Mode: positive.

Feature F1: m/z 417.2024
70.0654 5 C4H8N+
72.0811 44 C4H10N+
84.0808 4
86.0966 7 C5H12N+
89.0598 2
91.8916 2
104.0530 3
111.0443 3
116.0707 6 C5H10NO2+
123.0442 28 C7H7O2+
139.0392 4 C7H7O3+
151.0392 2
165.0548 19 C9H9O3+
235.1445 6 C13H19N2O2+
236.1282 100 C13H18NO3+
237.1314 14
247.0597 3
253.1547 81 C13H21N2O3+
254.1582 8
265.0707 8 C13H13O6+
303.1319 4
417.2007 23 precursor
Interpretation: Likely formula C22H28N2O6 ([M+H]+, ion C22H29N2O6+). Class: Phenols. Elutes at 159 s.
Chance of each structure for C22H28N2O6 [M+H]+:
- O=C(CCc1ccc(O)c(O)c1)NCCCCNC(=O)CCc1ccc(O)c(O)c1 (in silico): 0.20
- O=C(CCc1ccc(O)cc1O)NCCCCNC(=O)CCc1ccc(O)cc1O: 0.04
- something else: 0.76

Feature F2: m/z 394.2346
69.0700 5 C5H9+
70.0654 14 C4H8N+
72.0811 49 C4H10N+
77.0188 5
84.0809 8 C5H10N+
86.0965 33 C5H12N+
93.9779 5
95.0304 5
99.0440 7 C5H7O2+
102.0551 13 C4H8NO2+
109.9665 5
110.0715 7 C5H8N3+
116.0460 5 C3H6N3O2+
116.0710 8 C5H10NO2+
120.0810 21 C8H10N+
129.0178 5 C5H5O4+
130.0654 7 C9H8N+
130.0866 5 C6H12NO2+
136.0761 100 C8H10NO+
137.0794 8
139.0872 6 C7H11N2O+
150.0269 5
166.0866 8 C9H12NO2+
175.0871 12 C10H11N2O+
234.1244 11 C12H16N3O2+
235.1442 65 C13H19N2O2+
236.1477 7
244.9390 5
253.9718 5
259.0829 12
260.0860 6
263.1394 21 C14H19N2O3+
268.8734 5
271.2308 5
294.2430 6 C18H32NO2+ (loss of C2N2O3)
306.1909 5
Interpretation: Likely formula C20H31N3O5 ([M+H]+, ion C20H32N3O5+). Elutes at 160 s.

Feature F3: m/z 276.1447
62.0605 10 C2H8NO+
69.0703 10 C5H9+
70.0656 10 C4H8N+
72.0813 31 C4H10N+
85.0287 13 C4H5O2+
86.0966 100 C5H12N+
87.1030 8
91.8920 10
97.0651 9 C6H9O+
99.0442 17 C5H7O2+
103.0393 21 C4H7O3+
109.0286 8 C6H5O2+
120.0811 10 C8H10N+
126.0553 80 C6H8NO2+
127.0397 17 C6H7O3+
129.0526 11
130.0866 33 C6H12NO2+
132.1023 52 C6H14NO2+
149.0605 16 C9H9O2+
178.0872 12 C10H12NO2+ (loss of C2H10O4)
189.0553 15
194.1181 80 C11H16NO2+ (loss of CH6O4)
195.1217 12
212.1289 14 C11H18NO3+ (loss of CH2O2 + H2O)
213.9235 8
215.0482 8
222.1129 20 C12H16NO3+ (loss of 3 H2O)
222.1494 10
230.1389 10 C11H20NO4+ (loss of CH2O2)
240.1233 14 C12H18NO4+ (loss of 2 H2O)
240.1605 26
258.1342 17 C12H20NO5+ (loss of H2O)
258.1712 11
259.1440 8
272.1205 8
276.1455 8 precursor
Interpretation: Likely formula C12H21NO6 ([M+H]+, ion C12H22NO6+). Class: Carboxylic acids and derivatives. Elutes at 161 s.
Chance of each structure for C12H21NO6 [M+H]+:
- CCC(C)C(NC(=O)CC(C)(O)CC(=O)O)C(=O)O (in silico): 0.17
- something else: 0.83

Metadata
Source: Homo sapiens
Mass spectrometer: Q Exactive
Study design: The design supports comparisons over treatment time and between disease groups.
Preparation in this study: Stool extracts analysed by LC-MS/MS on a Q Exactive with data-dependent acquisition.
Sample metadata: material: feces; time: week 2; clinical group: Crohn's disease
Study: Untargeted Metabolomics Samples UCSD
